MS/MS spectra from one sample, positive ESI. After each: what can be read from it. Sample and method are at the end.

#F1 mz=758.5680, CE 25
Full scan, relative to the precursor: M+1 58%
strong (>30%): 184.073 [C5H15NO4P+]
weak (<5%): 758.573 [C42H81NO8P+ precursor] 301.219 86.097
Which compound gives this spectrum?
Lipid: PC 34:2 (C42H80NO8P, [M+H]+). It comes off at 22.8 min.

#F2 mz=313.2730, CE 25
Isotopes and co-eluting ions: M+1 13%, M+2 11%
strong (>30%): 313.273 [C19H37O3+ precursor]
medium (5-30%): 301.232 271.226 257.246 109.101 [C8H13+] 95.086 [C7H11+] 85.101 [C6H13+] 83.086 [C6H11+] 81.070 [C6H9+]
weak (<5%): 123.117 [C9H15+ (loss of C10H22O3)] 97.101 [C7H13+]
Best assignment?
Ion formula C19H37O3+; adduct and structure open. Class: Glycerolipids. May be an in-source fragment. It comes off at 22.8 min.

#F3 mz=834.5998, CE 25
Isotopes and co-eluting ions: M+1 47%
strong (>30%): 184.073 [C5H15NO4P+]
medium (5-30%): 834.595 [C48H85NO8P+ precursor] 301.239 [C17H33O4+]
weak (<5%): 577.393 575.502 561.484 362.805 348.427 301.204 234.175 144.904 110.942 95.086 86.097 [C5H12N+]
Annotation?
phosphatidylcholine; PC 40:6; C48H84NO8P; [M+H]+. It comes off at 22.7 min.

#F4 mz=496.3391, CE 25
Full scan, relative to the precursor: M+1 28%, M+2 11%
strong (>30%): 496.338 [C24H51NO7P+ precursor] 184.073 [C5H15NO4P+] 104.107 [C5H14NO+]
medium (5-30%): 478.329 [C24H49NO6P+ (loss of H2O)] 451.522 440.200 301.224 283.173 210.069 142.989 [C5H4O3P+] 133.086 89.060 85.102 [C6H13+]
What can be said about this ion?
Lipid: LPC 16:0 (C24H50NO7P, [M+H]+). It comes off at 22.8 min.

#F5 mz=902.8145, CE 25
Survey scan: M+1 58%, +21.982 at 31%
strong (>30%): 603.534 [C39H71O4+]
medium (5-30%): 605.549 [C39H73O4+] 604.541 602.522 601.519 [C39H69O4+] 265.251 121.101 [C9H13+] 109.101 [C8H13+] 97.101 [C7H13+] 95.086 [C7H11+] 83.086 [C6H11+] 81.070 [C6H9+]
weak (<5%): 629.554 [C41H73O4+] 575.506 [C37H67O4+]
Best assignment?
Level 3: TG 54:3 | C57H104O6 | [M+NH4]+. Sum composition; the individual chains are not resolved. It comes off at 22.8 min.

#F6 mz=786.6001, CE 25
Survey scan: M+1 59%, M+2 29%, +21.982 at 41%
strong (>30%): 184.073 [C5H15NO4P+]
medium (5-30%): 786.604 [C44H85NO8P+ precursor]
weak (<5%): 86.097
Annotation?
Fragments are those of a phosphatidylcholine. Mass fits PC 36:2, C44H84NO8P, as [M+H]+. It comes off at 22.7 min.

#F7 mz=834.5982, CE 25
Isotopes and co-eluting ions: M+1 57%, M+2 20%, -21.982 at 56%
strong (>30%): 184.073 [C5H15NO4P+]
medium (5-30%): 834.601 [C48H85NO8P+ precursor] 575.500
weak (<5%): 609.650 561.486 301.241 144.893 86.097 [C5H12N+]
Best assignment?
phosphatidylcholine; PC 40:6; C48H84NO8P; [M+H]+. It comes off at 22.8 min.

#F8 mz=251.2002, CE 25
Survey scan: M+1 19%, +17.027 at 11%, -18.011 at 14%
strong (>30%): 251.201 [C16H27O2+ precursor] 121.101 [C9H13+ (loss of C7H14O2)]
medium (5-30%): 233.191 [C16H25O+ (loss of H2O)] 215.180 [C16H23+ (loss of 2 H2O)] 149.097 [C10H13O+ (loss of C6H14O)] 135.117 [C10H15+ (loss of C6H12O2)] 133.101 [C10H13+ (loss of C6H14O2)] 131.086 [C10H11+ (loss of C6H16O2)] 113.096 [C7H13O+ (loss of C9H14O)] 109.102 [C8H13+ (loss of C8H14O2)] 95.086 [C7H11+ (loss of C9H16O2)] 93.070 [C7H9+ (loss of C9H18O2)] 81.070 [C6H9+ (loss of C10H18O2)] 79.055 [C6H7+ (loss of C10H20O2)]
Annotation?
Ion formula C16H27O2+; adduct and structure open. It comes off at 22.7 min.

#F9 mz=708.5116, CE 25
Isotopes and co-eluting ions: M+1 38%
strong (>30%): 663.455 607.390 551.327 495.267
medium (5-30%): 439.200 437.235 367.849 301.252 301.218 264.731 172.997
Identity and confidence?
No annotation. It comes off at 22.7 min.

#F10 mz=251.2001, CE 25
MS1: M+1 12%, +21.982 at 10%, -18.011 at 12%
strong (>30%): 251.202 [C16H27O2+ precursor] 233.190 [C16H25O+ (loss of H2O)] 215.180 [C16H23+ (loss of 2 H2O)] 121.102 [C9H13+ (loss of C7H14O2)]
medium (5-30%): 191.180 [C14H23+ (loss of C2H4O2)] 135.117 [C10H15+ (loss of C6H12O2)] 133.102 [C10H13+ (loss of C6H14O2)] 119.087 [C9H11+ (loss of C7H16O2)] 113.096 [C7H13O+ (loss of C9H14O)] 109.102 [C8H13+ (loss of C8H14O2)] 99.081 [C6H11O+ (loss of C10H16O)] 95.086 [C7H11+ (loss of C9H16O2)] 93.070 [C7H9+ (loss of C9H18O2)] 81.071 [C6H9+ (loss of C10H18O2)]
What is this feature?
Ion formula C16H27O2+; adduct and structure open. It comes off at 22.6 min.

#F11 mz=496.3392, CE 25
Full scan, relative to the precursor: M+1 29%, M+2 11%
strong (>30%): 496.338 [C24H51NO7P+ precursor] 184.073 [C5H15NO4P+] 104.107 [C5H14NO+]
medium (5-30%): 478.328 384.147 370.207 301.223 283.175 184.929 133.087 89.060 86.097 [C5H12N+] 86.062
What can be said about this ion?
lysophosphatidylcholine; LPC 16:0; C24H50NO7P; [M+H]+. It comes off at 22.7 min.

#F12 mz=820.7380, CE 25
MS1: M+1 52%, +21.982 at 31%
strong (>30%): 575.502 [C37H67O4+] 549.483 547.473 [C35H63O4+] 523.471 [C33H63O4+]
medium (5-30%): 577.519 [C37H69O4+] 521.453 301.228 239.236 184.073 123.117 [C9H15+] 95.086 [C7H11+] 85.101 [C6H13+] 83.085 [C6H11+] 81.070 [C6H9+]
What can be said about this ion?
Level 3: TG 48:2 | C51H94O6 | [M+NH4]+. It comes off at 22.7 min.

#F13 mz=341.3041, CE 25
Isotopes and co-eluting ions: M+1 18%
strong (>30%): 341.305 [C21H41O3+ precursor]
medium (5-30%): 143.879 109.101 [C8H13+] 100.088 95.086 [C7H11+] 83.086 [C6H11+] 81.070 [C6H9+] 80.948
Identity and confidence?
Ion formula C21H41O3+; adduct and structure open. May be an in-source fragment. It comes off at 22.8 min.

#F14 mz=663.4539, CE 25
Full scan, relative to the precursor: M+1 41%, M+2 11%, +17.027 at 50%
strong (>30%): 607.391 [C38H56O4P+ (loss of C4H8)] 551.328 [C34H48O4P+ (loss of C8H16)] 495.265 [C30H40O4P+ (loss of C12H24)]
medium (5-30%): 663.453 [C42H64O4P+ precursor] 439.203 [C26H32O4P+] 342.306
weak (<5%): 383.142 [C22H24O4P+] 341.304 301.220
What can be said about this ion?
C42H63O4P, seen as [M+H]+. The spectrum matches Tris(2,4-di-tert-butylphenyl)phosphate, CC(C)(C)c1ccc(OP(=O)(Oc2ccc(C(C)(C)C)cc2C(C)(C)C)Oc2ccc(C(C)(C)C)cc2C(C)(C)C)c(C(C)(C)C)c1 (MSI level 2). Isomers are not excluded. Class: Organic acids and derivatives / Organic phosphoric acids and derivatives. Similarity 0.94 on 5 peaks. It comes off at 22.8 min.

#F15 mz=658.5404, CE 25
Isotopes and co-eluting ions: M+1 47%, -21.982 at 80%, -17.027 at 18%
strong (>30%): 313.273 [C19H37O3+]
medium (5-30%): 623.499 385.270 337.275 [C21H37O3+] 311.237 [C22H31O+] 293.227 [C22H29+] 227.180 [C17H23+] 177.112 133.086 121.100 109.101 [C8H13+] 95.086 [C7H11+] 89.060 81.070 [C6H9+]
Which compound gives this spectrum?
Ion formula probably C41H72NO5+. It comes off at 22.9 min.

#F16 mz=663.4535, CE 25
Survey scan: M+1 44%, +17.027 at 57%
strong (>30%): 607.390 [C38H56O4P+ (loss of C4H8)] 551.328 [C34H48O4P+ (loss of C8H16)] 495.265 [C30H40O4P+ (loss of C12H24)]
medium (5-30%): 663.457 [C42H64O4P+ precursor] 439.202 [C26H32O4P+]
weak (<5%): 383.141 [C22H24O4P+] 342.308 341.303 301.224
Which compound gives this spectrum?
[M+H]+ of Tris(2,4-di-tert-butylphenyl)phosphate (C42H63O4P); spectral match. CC(C)(C)c1ccc(OP(=O)(Oc2ccc(C(C)(C)C)cc2C(C)(C)C)Oc2ccc(C(C)(C)C)cc2C(C)(C)C)c(C(C)(C)C)c1. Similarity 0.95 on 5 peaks. It comes off at 22.6 min.

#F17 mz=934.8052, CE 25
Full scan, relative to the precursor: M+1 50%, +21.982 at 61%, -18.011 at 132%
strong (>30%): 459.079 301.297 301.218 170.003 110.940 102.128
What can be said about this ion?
No confident match or formula. It comes off at 22.8 min.

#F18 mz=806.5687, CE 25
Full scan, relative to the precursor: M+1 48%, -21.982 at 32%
strong (>30%): 184.073 [C5H15NO4P+]
weak (<5%): 806.567 [C46H81NO8P+ precursor] 86.096 [C5H12N+]
What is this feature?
phosphatidylcholine; PC 38:6; C46H80NO8P; [M+H]+. It comes off at 22.8 min.

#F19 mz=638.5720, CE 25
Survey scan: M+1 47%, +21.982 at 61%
strong (>30%): 603.532 341.305 [C21H41O3+] 339.289 337.271 301.229
medium (5-30%): 514.170 490.064 483.319 327.263 184.073 81.070 [C6H9+]
What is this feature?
Level 3: DG 36:2 | C39H72O5 | [M+NH4]+. Only the total of carbons and double bonds is known. It comes off at 22.6 min.

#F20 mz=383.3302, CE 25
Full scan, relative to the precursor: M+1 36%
strong (>30%): 383.330 [C27H43O+ precursor]
weak (<5%): 340.401 336.892 301.214 267.336 247.242 [C18H31+ (loss of C9H12O)] 95.086 [C7H11+] 81.070 [C6H9+]
Which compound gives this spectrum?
Ion formula C27H43O+; adduct and structure open. Class: Steroids and steroid derivatives. It comes off at 22.7 min.
Chance of each structure: 3,5-cholestadien-7-one, CC(C)CCCC(C)C1CCC2C3C(=O)C=C4C=CCCC4(C)C3CCC12C as [M+H]+ (29%); 7-Oxocholesterol, CC(C)CCCC(C)C1CCC2C3C(=O)C=C4CC(O)CCC4(C)C3CCC12C as [M+H-H2O]+ (13%); CC(C)CCCC(C)C1CCC2C3C(C=O)=C4C=CCCC4(C)C3CCC12C as [M+H]+ (7%); CC1=C(C#CC2=CCCC3(C)C2CCC3C(C)CCCC(C)C)CC(O)CC1 as [M+H]+ (5%); CC(C)CCCC(C)C1CCC2C3CC(=O)C4=CC=CCC4(C)C3CCC12C as [M+H]+ (3%); none of these (43%)

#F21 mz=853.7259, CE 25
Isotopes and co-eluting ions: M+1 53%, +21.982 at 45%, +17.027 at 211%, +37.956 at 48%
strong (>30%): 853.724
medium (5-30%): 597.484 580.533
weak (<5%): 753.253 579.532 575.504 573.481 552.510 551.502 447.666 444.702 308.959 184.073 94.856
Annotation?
Unassigned. It comes off at 22.6 min.

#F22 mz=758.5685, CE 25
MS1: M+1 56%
strong (>30%): 184.073 [C5H15NO4P+]
medium (5-30%): 758.571 [C42H81NO8P+ precursor]
weak (<5%): 86.097
Which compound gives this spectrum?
PC 34:2, C42H80NO8P, [M+H]+; phosphatidylcholine by its class-specific fragments. It comes off at 22.7 min.

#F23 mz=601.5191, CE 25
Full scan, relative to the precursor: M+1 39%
strong (>30%): 601.519 [C39H69O4+ precursor]
medium (5-30%): 263.237 [C18H31O+] 163.148 [C12H19+] 135.116 [C10H15+] 123.117 [C9H15+] 121.101 [C9H13+] 109.101 [C8H13+] 107.085 [C8H11+] 97.101 [C7H13+] 95.086 [C7H11+] 93.070 [C7H9+] 83.086 [C6H11+] 81.070 [C6H9+]
weak (<5%): 265.252
Annotation?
C39H69O4+; most likely C39H70O5 as [M+H-H2O]+. No structure assigned. Class: Glycerolipids. It comes off at 22.7 min.

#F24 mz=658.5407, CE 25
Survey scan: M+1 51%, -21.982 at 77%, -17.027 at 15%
strong (>30%): 313.273
medium (5-30%): 623.503 [C41H67O4+ (loss of H2O + NH3)] 385.273 337.274 [C21H37O3+] 311.238 [C22H31O+] 293.226 [C22H29+] 229.990 177.112 133.101 [C10H13+] 133.086 109.101 [C8H13+] 95.086 [C7H11+] 89.060 81.070 [C6H9+]
What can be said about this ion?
Lipid: DG 16:0_22:6 (C41H68O5, [M+NH4]+). It comes off at 22.7 min.

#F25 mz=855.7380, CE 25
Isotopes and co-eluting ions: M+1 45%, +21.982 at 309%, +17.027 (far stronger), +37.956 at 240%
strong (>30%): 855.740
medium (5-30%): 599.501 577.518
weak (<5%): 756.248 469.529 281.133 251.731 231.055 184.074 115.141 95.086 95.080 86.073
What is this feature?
Not annotated. It comes off at 22.8 min.

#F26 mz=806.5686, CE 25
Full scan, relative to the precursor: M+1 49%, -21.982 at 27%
strong (>30%): 184.073 [C5H15NO4P+]
weak (<5%): 806.568 [C46H81NO8P+ precursor] 125.000 86.097 [C5H12N+]
Which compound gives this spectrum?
[M+H]+ of PC 38:6, C46H80NO8P. It comes off at 22.7 min.

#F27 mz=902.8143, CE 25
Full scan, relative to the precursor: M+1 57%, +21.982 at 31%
strong (>30%): 603.533 [C39H71O4+]
medium (5-30%): 605.549 [C39H73O4+] 604.535 602.522 601.517 575.501 265.252 [C18H33O+] 135.117 [C10H15+] 121.101 [C9H13+] 109.101 [C8H13+] 97.102 [C7H13+] 95.086 [C7H11+] 83.086 [C6H11+] 81.070 [C6H9+]
Identity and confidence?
Level 3: TG 54:3 | C57H104O6 | [M+NH4]+. It comes off at 22.7 min.

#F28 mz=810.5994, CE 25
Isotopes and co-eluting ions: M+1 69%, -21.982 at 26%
strong (>30%): 184.073 [C5H15NO4P+]
medium (5-30%): 810.605 [C46H85NO8P+ precursor]
weak (<5%): 125.000 86.097 [C5H12N+]
Best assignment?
C46H85NO8P+; most likely C46H84NO8P as [M+H]+. No structure assigned. Class: Glycerophospholipids. It comes off at 22.6 min.

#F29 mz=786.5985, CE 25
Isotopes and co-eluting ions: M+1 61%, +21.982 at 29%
strong (>30%): 184.073 [C5H15NO4P+]
medium (5-30%): 786.599 [C44H85NO8P+ precursor]
weak (<5%): 301.219 125.000 86.097
Identity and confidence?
Ion formula C44H85NO8P+; adduct and structure open. Class: Glycerophospholipids. It comes off at 22.6 min.

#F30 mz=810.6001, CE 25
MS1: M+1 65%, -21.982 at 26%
strong (>30%): 184.073 [C5H15NO4P+]
medium (5-30%): 810.602 [C46H85NO8P+ precursor]
weak (<5%): 86.097
What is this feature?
[M+H]+ of PC 38:4, C46H84NO8P (rule-based lipid annotation). It comes off at 22.7 min.

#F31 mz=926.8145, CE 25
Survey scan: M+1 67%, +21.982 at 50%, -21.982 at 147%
strong (>30%): 629.548 627.532 605.548 599.502 95.086 [C7H11+] 83.086 [C6H11+] 81.070 [C6H9+]
medium (5-30%): 670.487 653.551 [C43H73O4+] 625.517 577.519 [C37H69O4+] 203.179 121.102 [C9H13+] 109.101 [C8H13+]
Annotation?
Lipid: TG 56:5 (C59H104O6, [M+NH4]+). It comes off at 22.8 min.

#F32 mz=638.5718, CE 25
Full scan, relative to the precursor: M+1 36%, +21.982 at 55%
strong (>30%): 603.535 [C39H71O4+ (loss of H2O + NH3)] 341.304 [C21H41O3+] 339.289 [C21H39O3+] 337.273 301.237 [C17H33O4+]
medium (5-30%): 401.324 302.006 116.078 109.102 [C8H13+] 108.890 79.968
Annotation?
[M+NH4]+ of DG 36:2, C39H72O5 (rule-based lipid annotation). Sum composition; the individual chains are not resolved. It comes off at 22.7 min.

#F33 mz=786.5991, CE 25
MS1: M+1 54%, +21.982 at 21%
strong (>30%): 184.073 [C5H15NO4P+]
medium (5-30%): 786.596 [C44H85NO8P+ precursor]
weak (<5%): 125.000 86.097 [C5H12N+]
Annotation?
PC 36:2, C44H84NO8P, [M+H]+; phosphatidylcholine by its class-specific fragments. It comes off at 22.8 min.

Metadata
MS platform: Thermo Q Exactive Plus Orbitrap
Method: positive mode, reversed phase C18
Run type: pooled QC
Sample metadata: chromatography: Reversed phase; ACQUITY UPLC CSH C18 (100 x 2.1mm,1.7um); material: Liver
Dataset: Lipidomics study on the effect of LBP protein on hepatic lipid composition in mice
